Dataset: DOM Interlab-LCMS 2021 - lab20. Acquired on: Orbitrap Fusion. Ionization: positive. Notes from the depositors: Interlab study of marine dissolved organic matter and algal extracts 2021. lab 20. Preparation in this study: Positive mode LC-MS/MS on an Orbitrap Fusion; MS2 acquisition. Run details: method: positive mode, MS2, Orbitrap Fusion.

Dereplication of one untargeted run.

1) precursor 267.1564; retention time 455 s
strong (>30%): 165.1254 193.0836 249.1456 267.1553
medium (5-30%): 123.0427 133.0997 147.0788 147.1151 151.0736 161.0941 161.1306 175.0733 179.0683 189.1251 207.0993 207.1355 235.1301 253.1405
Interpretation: Composition C15H23O4+; not identified further. Estimated probability 1.00.
Fragment ions: 267.1553 C15H23O4+ (precursor); 253.1405 C14H21O4+ (CH2 lost); 249.1456 C15H21O3+ (H2O lost); 235.1301 C14H19O3+ (CH4O lost); 207.1355 C13H19O2+ (C2H4O2 lost); 207.0993 C12H15O3+ (C3H8O lost); 193.0836 C11H13O3+ (C4H10O lost); 189.1251 C13H17O+ (C2H6O3 lost); 179.0683 C10H11O3+ (C5H12O lost); 165.1254 C11H17O+; 161.1306 C12H17+; 161.0941 C11H13O+; 151.0736 C9H11O2+; 147.1151 C11H15+; 147.0788 C10H11O+; 133.0997 C10H13+; 123.0427 C7H7O2+

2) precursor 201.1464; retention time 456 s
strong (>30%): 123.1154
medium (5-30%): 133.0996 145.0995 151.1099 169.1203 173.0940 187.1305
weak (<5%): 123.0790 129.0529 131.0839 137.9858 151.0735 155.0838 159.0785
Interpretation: Likely formula C11H20O3 ([M+H]+, ion C11H21O3+). Estimated probability 0.93.
Fragment ions: 187.1305 C10H19O3+ (CH2 lost); 169.1203 C10H17O2+ (CH4O lost); 151.1099 C10H15O+ (CH6O2 lost); 133.0996 C10H13+ (CH8O3 lost); 123.1154 C9H15+ (C2H6O3 lost); 123.0790 C8H11O+ (C3H10O2 lost)

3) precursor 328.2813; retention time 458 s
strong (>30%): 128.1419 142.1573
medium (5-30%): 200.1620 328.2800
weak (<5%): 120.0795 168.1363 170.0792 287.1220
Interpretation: Composition C19H38NO3+; not identified further. Estimated probability 0.99.
Fragment ions: 328.2800 C19H38NO3+ (precursor); 200.1620 C11H22NO2+; 168.1363 C10H18NO+; 142.1573 C9H20N+; 128.1419 C8H18N+

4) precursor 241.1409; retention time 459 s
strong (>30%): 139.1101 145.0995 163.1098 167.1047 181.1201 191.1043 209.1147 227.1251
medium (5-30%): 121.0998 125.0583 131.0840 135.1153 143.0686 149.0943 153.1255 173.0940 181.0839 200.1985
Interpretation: Composition C13H21O4+; not identified further. Estimated probability 1.00.
Fragment ions: 227.1251 C12H19O4+ (CH2 lost); 209.1147 C12H17O3+ (CH4O lost); 191.1043 C12H15O2+ (CH6O2 lost); 181.1201 C11H17O2+ (C2H4O2 lost); 181.0839 C10H13O3+ (C3H8O lost); 173.0940 C12H13O+ (CH8O3 lost); 167.1047 C10H15O2+ (C3H6O2 lost); 163.1098 C11H15O+ (C2H6O3 lost); 153.1255 C10H17O+ (C3H4O3 lost); 149.0943 C10H13O+ (C3H8O3 lost); 145.0995 C11H13+ (C2H8O4 lost); 143.0686 C7H11O3+ (C6H10O lost); 139.1101 C9H15O+; 135.1153 C10H15+; 131.0840 C10H11+; 125.0583 C7H9O2+; 121.0998 C9H13+

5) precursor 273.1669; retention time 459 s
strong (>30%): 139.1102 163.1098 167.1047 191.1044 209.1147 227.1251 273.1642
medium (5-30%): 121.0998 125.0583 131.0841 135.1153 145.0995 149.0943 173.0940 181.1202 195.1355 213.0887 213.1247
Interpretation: Likely formula C14H24O5 ([M+H]+, ion C14H25O5+). Estimated probability 0.97.
Fragment ions: 273.1642 C14H25O5+ (precursor); 227.1251 C12H19O4+ (C2H6O lost); 209.1147 C12H17O3+ (C2H8O2 lost); 195.1355 C12H19O2+ (C2H6O3 lost); 191.1044 C12H15O2+ (C2H10O3 lost); 181.1202 C11H17O2+ (C3H8O3 lost); 173.0940 C12H13O+; 167.1047 C10H15O2+; 163.1098 C11H15O+; 149.0943 C10H13O+; 145.0995 C11H13+; 139.1102 C9H15O+; 135.1153 C10H15+; 131.0841 C10H11+; 125.0583 C7H9O2+; 121.0998 C9H13+

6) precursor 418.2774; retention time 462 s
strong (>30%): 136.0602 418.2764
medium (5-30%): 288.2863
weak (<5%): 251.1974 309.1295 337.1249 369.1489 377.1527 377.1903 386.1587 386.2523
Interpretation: Unknown.

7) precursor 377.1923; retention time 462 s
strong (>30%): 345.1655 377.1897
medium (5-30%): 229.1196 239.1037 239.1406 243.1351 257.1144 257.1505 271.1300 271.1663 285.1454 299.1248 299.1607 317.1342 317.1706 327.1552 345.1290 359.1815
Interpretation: Composition C21H29O6+; not identified further. Estimated probability 1.00.
Fragment ions: 377.1897 C21H29O6+ (precursor); 359.1815 C21H27O5+ (H2O lost); 345.1655 C20H25O5+ (CH4O lost); 327.1552 C20H23O4+ (CH6O2 lost); 317.1706 C19H25O4+ (C2H4O2 lost); 317.1342 C18H21O5+ (C3H8O lost); 299.1607 C19H23O3+ (C2H6O3 lost); 299.1248 C18H19O4+ (C3H10O2 lost); 285.1454 C18H21O3+ (C3H8O3 lost); 271.1663 C18H23O2+; 271.1300 C17H19O3+; 257.1505 C17H21O2+; 257.1144 C16H17O3+; 243.1351 C16H19O2+; 239.1406 C17H19O+; 229.1196 C15H17O2+

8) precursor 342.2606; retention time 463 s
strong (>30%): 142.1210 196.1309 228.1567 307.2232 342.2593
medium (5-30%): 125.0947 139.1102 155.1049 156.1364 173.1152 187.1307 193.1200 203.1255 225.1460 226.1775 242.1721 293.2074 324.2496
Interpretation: Best ion formula, uncertain: C19H36NO4+. Estimated probability 0.89.
Fragment ions: 342.2593 C19H36NO4+ (precursor); 324.2496 C19H34NO3+ (H2O lost); 307.2232 C19H31O3+ (H2O + NH3 lost); 293.2074 C18H29O3+ (CH7NO lost); 242.1721 C13H24NO3+; 228.1567 C12H22NO3+; 226.1775 C13H24NO2+; 225.1460 C13H21O3+; 203.1255 C10H19O4+; 196.1309 C11H18NO2+; 187.1307 C10H19O3+; 173.1152 C9H17O3+; 156.1364 C9H18NO+; 155.1049 C9H15O2+; 142.1210 C8H16NO+; 139.1102 C9H15O+; 125.0947 C8H13O+

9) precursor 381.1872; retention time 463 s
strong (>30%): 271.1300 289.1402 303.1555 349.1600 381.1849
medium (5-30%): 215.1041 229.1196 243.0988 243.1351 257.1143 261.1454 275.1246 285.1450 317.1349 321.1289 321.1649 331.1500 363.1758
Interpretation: Likely formula C20H28O7 ([M+H]+, ion C20H29O7+). Estimated probability 0.90.
Fragment ions: 381.1849 C20H29O7+ (precursor); 363.1758 C20H27O6+ (H2O lost); 349.1600 C19H25O6+ (CH4O lost); 331.1500 C19H23O5+ (CH6O2 lost); 321.1649 C18H25O5+ (C2H4O2 lost); 321.1289 C17H21O6+ (C3H8O lost); 317.1349 C18H21O5+ (C2H8O2 lost); 303.1555 C18H23O4+ (C2H6O3 lost); 289.1402 C17H21O4+ (C3H8O3 lost); 285.1450 C18H21O3+ (C2H8O4 lost); 275.1246 C16H19O4+; 271.1300 C17H19O3+; 261.1454 C16H21O3+; 243.1351 C16H19O2+; 229.1196 C15H17O2+; 215.1041 C14H15O2+

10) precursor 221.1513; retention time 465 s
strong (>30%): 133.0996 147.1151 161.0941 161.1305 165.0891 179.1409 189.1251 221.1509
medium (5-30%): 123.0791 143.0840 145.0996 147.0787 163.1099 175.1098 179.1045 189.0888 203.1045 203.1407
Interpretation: Composition C14H21O2+; not identified further. Estimated probability 1.00.
Fragment ions: 221.1509 C14H21O2+ (precursor); 203.1407 C14H19O+ (H2O lost); 189.1251 C13H17O+ (CH4O lost); 179.1409 C12H19O+ (C2H2O lost); 179.1045 C11H15O2+ (C3H6 lost); 175.1098 C12H15O+ (C2H6O lost); 165.0891 C10H13O2+ (C4H8 lost); 163.1099 C11H15O+ (C3H6O lost); 161.1305 C12H17+ (C2H4O2 lost); 161.0941 C11H13O+ (C3H8O lost); 147.1151 C11H15+ (C3H6O2 lost); 147.0787 C10H11O+ (C4H10O lost); 145.0996 C11H13+ (C3H8O2 lost); 143.0840 C11H11+ (C3H10O2 lost); 133.0996 C10H13+ (C4H8O2 lost); 123.0791 C8H11O+ (C6H10O lost)

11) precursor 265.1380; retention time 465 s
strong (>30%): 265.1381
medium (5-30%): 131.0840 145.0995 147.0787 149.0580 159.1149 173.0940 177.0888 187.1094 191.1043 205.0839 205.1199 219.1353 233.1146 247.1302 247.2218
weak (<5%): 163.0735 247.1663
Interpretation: Likely formula C13H22O4 ([M+Na]+, ion C13H22NaO4+). This ion alone may not settle the call. Estimated probability 0.91.
Fragment ions: 265.1381 C13H22NaO4+ (precursor); 205.1199 C13H17O2+ (H5NaO2 lost); 191.1043 C12H15O2+ (CH7NaO2 lost); 187.1094 C13H15O+ (H7NaO3 lost); 177.0888 C11H13O2+ (C2H9NaO2 lost); 173.0940 C12H13O+ (CH9NaO3 lost); 163.0735 C10H11O2+; 159.1149 C12H15+; 147.0787 C10H11O+; 145.0995 C11H13+; 131.0840 C10H11+

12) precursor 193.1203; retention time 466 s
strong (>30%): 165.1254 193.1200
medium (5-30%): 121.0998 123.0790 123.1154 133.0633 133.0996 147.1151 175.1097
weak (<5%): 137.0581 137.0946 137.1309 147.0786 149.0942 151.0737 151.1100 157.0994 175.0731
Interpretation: Composition C12H17O2+; not identified further. Estimated probability 1.00.
Fragment ions: 193.1200 C12H17O2+ (precursor); 175.1097 C12H15O+ (H2O lost); 165.1254 C11H17O+ (CO lost); 147.1151 C11H15+ (CH2O2 lost); 133.0996 C10H13+ (C2H4O2 lost); 133.0633 C9H9O+ (C3H8O lost); 123.1154 C9H15+ (C3H2O2 lost); 123.0790 C8H11O+ (C4H6O lost); 121.0998 C9H13+ (C3H4O2 lost)

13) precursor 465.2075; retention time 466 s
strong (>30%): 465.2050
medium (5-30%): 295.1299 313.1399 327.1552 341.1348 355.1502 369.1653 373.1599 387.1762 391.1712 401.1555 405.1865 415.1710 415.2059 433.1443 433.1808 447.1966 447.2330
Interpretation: Likely formula C24H32O9 ([M+H]+, ion C24H33O9+). Estimated probability 0.87.
Fragment ions: 465.2050 C24H33O9+ (precursor); 447.1966 C24H31O8+ (H2O lost); 433.1808 C23H29O8+ (CH4O lost); 415.1710 C23H27O7+ (CH6O2 lost); 405.1865 C22H29O7+ (C2H4O2 lost); 401.1555 C22H25O7+ (C2H8O2 lost); 391.1712 C21H27O7+ (C3H6O2 lost); 387.1762 C22H27O6+ (C2H6O3 lost); 373.1599 C21H25O6+ (C3H8O3 lost); 369.1653 C22H25O5+ (C2H8O4 lost); 355.1502 C21H23O5+; 327.1552 C20H23O4+; 313.1399 C19H21O4+

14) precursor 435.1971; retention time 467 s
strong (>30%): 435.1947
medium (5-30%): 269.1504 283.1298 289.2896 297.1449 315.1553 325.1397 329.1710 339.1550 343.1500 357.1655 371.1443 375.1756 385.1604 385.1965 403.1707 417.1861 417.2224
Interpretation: Composition C23H31O8+; not identified further. Estimated probability 0.99.
Fragment ions: 435.1947 C23H31O8+ (precursor); 417.1861 C23H29O7+ (H2O lost); 403.1707 C22H27O7+ (CH4O lost); 385.1604 C22H25O6+ (CH6O2 lost); 375.1756 C21H27O6+ (C2H4O2 lost); 371.1443 C21H23O6+ (C2H8O2 lost); 357.1655 C21H25O5+ (C2H6O3 lost); 343.1500 C20H23O5+ (C3H8O3 lost); 339.1550 C21H23O4+ (C2H8O4 lost); 329.1710 C20H25O4+; 325.1397 C20H21O4+; 315.1553 C19H23O4+; 297.1449 C19H21O3+; 283.1298 C18H19O3+; 269.1504 C18H21O2+

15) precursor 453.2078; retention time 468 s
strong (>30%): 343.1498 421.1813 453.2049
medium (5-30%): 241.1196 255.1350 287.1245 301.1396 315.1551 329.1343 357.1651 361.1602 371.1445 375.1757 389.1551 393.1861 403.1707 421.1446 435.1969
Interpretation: Best ion formula, uncertain: C23H33O9+. Estimated probability 0.72.
Fragment ions: 453.2049 C23H33O9+ (precursor); 435.1969 C23H31O8+ (H2O lost); 421.1813 C22H29O8+ (CH4O lost); 403.1707 C22H27O7+ (CH6O2 lost); 393.1861 C21H29O7+ (C2H4O2 lost); 389.1551 C21H25O7+ (C2H8O2 lost); 375.1757 C21H27O6+ (C2H6O3 lost); 371.1445 C21H23O6+ (C2H10O3 lost); 361.1602 C20H25O6+ (C3H8O3 lost); 357.1651 C21H25O5+ (C2H8O4 lost); 343.1498 C20H23O5+; 315.1551 C19H23O4+; 301.1396 C18H21O4+; 287.1245 C17H19O4+; 255.1350 C17H19O2+; 241.1196 C16H17O2+

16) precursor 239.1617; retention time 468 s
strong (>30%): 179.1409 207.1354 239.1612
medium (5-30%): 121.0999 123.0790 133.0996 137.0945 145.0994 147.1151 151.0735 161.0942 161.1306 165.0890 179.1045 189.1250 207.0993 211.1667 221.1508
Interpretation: Composition C14H23O3+; not identified further. Estimated probability 1.00.
Fragment ions: 239.1612 C14H23O3+ (precursor); 221.1508 C14H21O2+ (H2O lost); 211.1667 C13H23O2+ (CO lost); 207.1354 C13H19O2+ (CH4O lost); 189.1250 C13H17O+ (CH6O2 lost); 179.1409 C12H19O+ (C2H4O2 lost); 179.1045 C11H15O2+ (C3H8O lost); 165.0890 C10H13O2+ (C4H10O lost); 161.1306 C12H17+ (C2H6O3 lost); 161.0942 C11H13O+ (C3H10O2 lost); 151.0735 C9H11O2+ (C5H12O lost); 147.1151 C11H15+ (C3H8O3 lost); 145.0994 C11H13+ (C3H10O3 lost); 137.0945 C9H13O+; 133.0996 C10H13+; 123.0790 C8H11O+; 121.0999 C9H13+

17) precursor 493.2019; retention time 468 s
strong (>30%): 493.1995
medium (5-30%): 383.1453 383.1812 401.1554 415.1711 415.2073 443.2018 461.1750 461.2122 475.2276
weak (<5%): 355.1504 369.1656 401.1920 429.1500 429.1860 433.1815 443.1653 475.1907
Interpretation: Composition C25H33O10+; not identified further. Estimated probability 0.97.
Fragment ions: 493.1995 C25H33O10+ (precursor); 475.1907 C25H31O9+ (H2O lost); 461.1750 C24H29O9+ (CH4O lost); 443.1653 C24H27O8+ (CH6O2 lost); 433.1815 C23H29O8+ (C2H4O2 lost); 429.1860 C24H29O7+ (CH2O2 + H2O lost); 429.1500 C23H25O8+ (C2H8O2 lost); 415.2073 C24H31O6+ (CH2O4 lost); 415.1711 C23H27O7+ (C2H6O3 lost); 401.1920 C23H29O6+ (C2H4O4 lost); 401.1554 C22H25O7+ (C3H8O3 lost); 383.1812 C23H27O5+; 383.1453 C22H23O6+; 369.1656 C22H25O5+; 355.1504 C21H23O5+

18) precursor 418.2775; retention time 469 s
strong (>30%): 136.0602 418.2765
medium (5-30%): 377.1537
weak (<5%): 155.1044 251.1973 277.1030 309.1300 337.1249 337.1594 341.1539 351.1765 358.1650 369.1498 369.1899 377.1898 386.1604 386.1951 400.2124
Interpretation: Not annotated.

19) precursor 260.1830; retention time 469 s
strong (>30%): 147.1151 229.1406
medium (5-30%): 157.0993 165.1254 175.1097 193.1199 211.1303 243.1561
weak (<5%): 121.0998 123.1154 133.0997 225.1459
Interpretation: Composition C13H26NO4+; not identified further. Estimated probability 1.00.
Fragment ions: 243.1561 C13H23O4+ (NH3 lost); 229.1406 C12H21O4+ (CH5N lost); 211.1303 C12H19O3+ (CH7NO lost); 193.1199 C12H17O2+ (CH9NO2 lost); 175.1097 C12H15O+ (CH11NO3 lost); 165.1254 C11H17O+ (C2H9NO3 lost); 157.0993 C12H13+; 147.1151 C11H15+; 123.1154 C9H15+

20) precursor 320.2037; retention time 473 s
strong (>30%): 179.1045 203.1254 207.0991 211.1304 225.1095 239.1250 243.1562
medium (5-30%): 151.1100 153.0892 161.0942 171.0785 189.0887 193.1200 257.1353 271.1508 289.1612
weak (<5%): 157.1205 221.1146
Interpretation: Composition C15H30NO6+; not identified further. Estimated probability 1.00.
Fragment ions: 289.1612 C14H25O6+ (CH5N lost); 271.1508 C14H23O5+ (CH7NO lost); 257.1353 C13H21O5+ (C2H9NO lost); 243.1562 C13H23O4+ (C2H7NO2 lost); 239.1250 C13H19O4+ (C2H11NO2 lost); 225.1095 C12H17O4+ (C3H13NO2 lost); 221.1146 C13H17O3+ (C2H13NO3 lost); 211.1304 C12H19O3+; 207.0991 C12H15O3+; 203.1254 C10H19O4+; 193.1200 C12H17O2+; 189.0887 C12H13O2+; 171.0785 C12H11O+; 161.0942 C11H13O+; 157.1205 C9H17O2+; 153.0892 C9H13O2+; 151.1100 C10H15O+

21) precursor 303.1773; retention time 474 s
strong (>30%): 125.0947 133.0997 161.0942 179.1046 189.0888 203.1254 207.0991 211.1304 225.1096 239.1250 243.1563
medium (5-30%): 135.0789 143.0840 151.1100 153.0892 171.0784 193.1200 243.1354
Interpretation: Likely formula C15H26O6 ([M+H]+, ion C15H27O6+). Likely class: Fatty Acyls. Estimated probability 0.98.
Fragment ions: 243.1563 C13H23O4+ (C2H4O2 lost); 239.1250 C13H19O4+ (C2H8O2 lost); 225.1096 C12H17O4+ (C3H10O2 lost); 211.1304 C12H19O3+ (C3H8O3 lost); 207.0991 C12H15O3+ (C3H12O3 lost); 203.1254 C10H19O4+; 193.1200 C12H17O2+; 189.0888 C12H13O2+; 171.0784 C12H11O+; 161.0942 C11H13O+; 153.0892 C9H13O2+; 151.1100 C10H15O+; 143.0840 C11H11+; 135.0789 C9H11O+; 133.0997 C10H13+; 125.0947 C8H13O+

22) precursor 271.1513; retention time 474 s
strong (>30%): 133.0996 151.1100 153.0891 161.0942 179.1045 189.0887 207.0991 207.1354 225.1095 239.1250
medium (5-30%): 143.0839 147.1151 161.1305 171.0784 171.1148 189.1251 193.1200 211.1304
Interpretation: Composition C14H23O5+; not identified further. Estimated probability 1.00. Possibly an in-source product of 20.
Fragment ions: 239.1250 C13H19O4+ (CH4O lost); 225.1095 C12H17O4+ (C2H6O lost); 211.1304 C12H19O3+ (C2H4O2 lost); 207.1354 C13H19O2+ (CH2O2 + H2O lost); 207.0991 C12H15O3+ (C2H8O2 lost); 193.1200 C12H17O2+ (C2H6O3 lost); 189.1251 C13H17O+ (CH6O4 lost); 189.0887 C12H13O2+ (C2H10O3 lost); 179.1045 C11H15O2+ (C3H8O3 lost); 171.1148 C13H15+; 171.0784 C12H11O+; 161.1305 C12H17+; 161.0942 C11H13O+; 153.0891 C9H13O2+; 151.1100 C10H15O+; 147.1151 C11H15+; 143.0839 C11H11+; 133.0996 C10H13+

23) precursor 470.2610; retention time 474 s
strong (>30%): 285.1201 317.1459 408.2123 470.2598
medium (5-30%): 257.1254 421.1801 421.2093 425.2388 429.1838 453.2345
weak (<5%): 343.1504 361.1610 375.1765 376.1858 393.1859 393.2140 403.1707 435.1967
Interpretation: Composition C26H36N3O5+; not identified further. Estimated probability 0.92.
Fragment ions: 470.2598 C26H36N3O5+ (precursor); 453.2345 C26H33N2O5+ (NH3 lost); 425.2388 C25H33N2O4+ (CH3NO lost); 408.2123 C25H30NO4+ (CH6N2O lost); 376.1858 C24H26NO3+ (C2H10N2O2 lost); 343.1504 C20H23O5+; 317.1459 C17H21N2O4+; 285.1201 C16H17N2O3+; 257.1254 C15H17N2O2+

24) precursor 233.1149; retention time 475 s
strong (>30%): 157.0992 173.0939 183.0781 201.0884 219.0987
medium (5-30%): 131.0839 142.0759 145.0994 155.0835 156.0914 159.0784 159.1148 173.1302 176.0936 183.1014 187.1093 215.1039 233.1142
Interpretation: Composition C14H17O3+; not identified further. Estimated probability 1.00.
Fragment ions: 233.1142 C14H17O3+ (precursor); 219.0987 C13H15O3+ (CH2 lost); 215.1039 C14H15O2+ (H2O lost); 201.0884 C13H13O2+ (CH4O lost); 187.1093 C13H15O+ (CH2O2 lost); 183.0781 C13H11O+ (CH6O2 lost); 173.0939 C12H13O+ (C2H4O2 lost); 159.1148 C12H15+ (C2H2O3 lost); 159.0784 C11H11O+ (C3H6O2 lost); 157.0992 C12H13+ (C2H4O3 lost); 155.0835 C12H11+ (C2H6O3 lost); 145.0994 C11H13+ (C3H4O3 lost); 142.0759 C11H10+•; 131.0839 C10H11+

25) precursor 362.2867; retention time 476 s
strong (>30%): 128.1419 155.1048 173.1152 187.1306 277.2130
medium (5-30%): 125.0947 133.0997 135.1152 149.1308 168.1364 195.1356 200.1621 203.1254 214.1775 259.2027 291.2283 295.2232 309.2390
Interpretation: Composition C19H40NO5+; not identified further. Likely class: Fatty Acyls. Estimated probability 1.00.
Fragment ions: 309.2390 C19H33O3+ (2 H2O + NH3 lost); 295.2232 C18H31O3+ (CH9NO2 lost); 291.2283 C19H31O2+ (H9NO3 lost); 277.2130 C18H29O2+ (CH11NO3 lost); 259.2027 C18H27O+; 214.1775 C12H24NO2+; 203.1254 C10H19O4+; 200.1621 C11H22NO2+; 195.1356 C12H19O2+; 187.1306 C10H19O3+; 173.1152 C9H17O3+; 168.1364 C10H18NO+; 155.1048 C9H15O2+; 149.1308 C11H17+; 135.1152 C10H15+; 133.0997 C10H13+; 125.0947 C8H13O+

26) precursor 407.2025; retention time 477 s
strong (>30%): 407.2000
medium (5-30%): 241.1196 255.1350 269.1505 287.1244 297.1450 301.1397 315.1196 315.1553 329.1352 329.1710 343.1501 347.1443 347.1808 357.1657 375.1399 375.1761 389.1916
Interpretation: Likely formula C22H30O7 ([M+H]+, ion C22H31O7+). Estimated probability 0.96.
Fragment ions: 407.2000 C22H31O7+ (precursor); 389.1916 C22H29O6+ (H2O lost); 375.1761 C21H27O6+ (CH4O lost); 357.1657 C21H25O5+ (CH6O2 lost); 347.1808 C20H27O5+ (C2H4O2 lost); 347.1443 C19H23O6+ (C3H8O lost); 343.1501 C20H23O5+ (C2H8O2 lost); 329.1710 C20H25O4+ (C2H6O3 lost); 329.1352 C19H21O5+ (C3H10O2 lost); 315.1553 C19H23O4+ (C3H8O3 lost); 301.1397 C18H21O4+; 297.1450 C19H21O3+; 287.1244 C17H19O4+; 269.1505 C18H21O2+; 255.1350 C17H19O2+; 241.1196 C16H17O2+

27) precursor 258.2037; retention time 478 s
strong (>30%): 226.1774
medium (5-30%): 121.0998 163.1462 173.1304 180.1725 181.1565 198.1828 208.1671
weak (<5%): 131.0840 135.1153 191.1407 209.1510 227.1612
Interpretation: Composition C14H28NO3+; not identified further. Likely class: Fatty Acyls. Estimated probability 1.00.
Fragment ions: 226.1774 C13H24NO2+ (CH4O lost); 208.1671 C13H22NO+ (CH6O2 lost); 198.1828 C12H24NO+ (C2H4O2 lost); 181.1565 C12H21O+ (C2H7NO2 lost); 180.1725 C12H22N+ (C2H6O3 lost); 173.1304 C13H17+ (CH11NO3 lost); 163.1462 C12H19+ (C2H9NO3 lost); 121.0998 C9H13+

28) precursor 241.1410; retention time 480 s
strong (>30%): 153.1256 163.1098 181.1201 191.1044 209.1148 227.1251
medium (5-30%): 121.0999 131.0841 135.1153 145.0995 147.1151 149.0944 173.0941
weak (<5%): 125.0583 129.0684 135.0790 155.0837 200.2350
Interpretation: Composition C13H21O4+; not identified further. Estimated probability 1.00.
Fragment ions: 227.1251 C12H19O4+ (CH2 lost); 209.1148 C12H17O3+ (CH4O lost); 191.1044 C12H15O2+ (CH6O2 lost); 181.1201 C11H17O2+ (C2H4O2 lost); 173.0941 C12H13O+ (CH8O3 lost); 163.1098 C11H15O+ (C2H6O3 lost); 153.1256 C10H17O+ (C3H4O3 lost); 149.0944 C10H13O+ (C3H8O3 lost); 147.1151 C11H15+ (C2H6O4 lost); 145.0995 C11H13+ (C2H8O4 lost); 135.1153 C10H15+; 131.0841 C10H11+; 125.0583 C7H9O2+; 121.0999 C9H13+

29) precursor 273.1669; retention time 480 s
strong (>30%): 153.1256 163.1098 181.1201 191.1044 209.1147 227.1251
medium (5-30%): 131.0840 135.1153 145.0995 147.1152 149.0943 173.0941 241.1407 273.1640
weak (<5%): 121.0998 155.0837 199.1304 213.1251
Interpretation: Likely formula C14H24O5 ([M+H]+, ion C14H25O5+). Estimated probability 0.97.
Fragment ions: 273.1640 C14H25O5+ (precursor); 241.1407 C13H21O4+ (CH4O lost); 227.1251 C12H19O4+ (C2H6O lost); 209.1147 C12H17O3+ (C2H8O2 lost); 191.1044 C12H15O2+ (C2H10O3 lost); 181.1201 C11H17O2+ (C3H8O3 lost); 173.0941 C12H13O+; 163.1098 C11H15O+; 153.1256 C10H17O+; 149.0943 C10H13O+; 147.1152 C11H15+; 145.0995 C11H13+; 135.1153 C10H15+; 131.0840 C10H11+
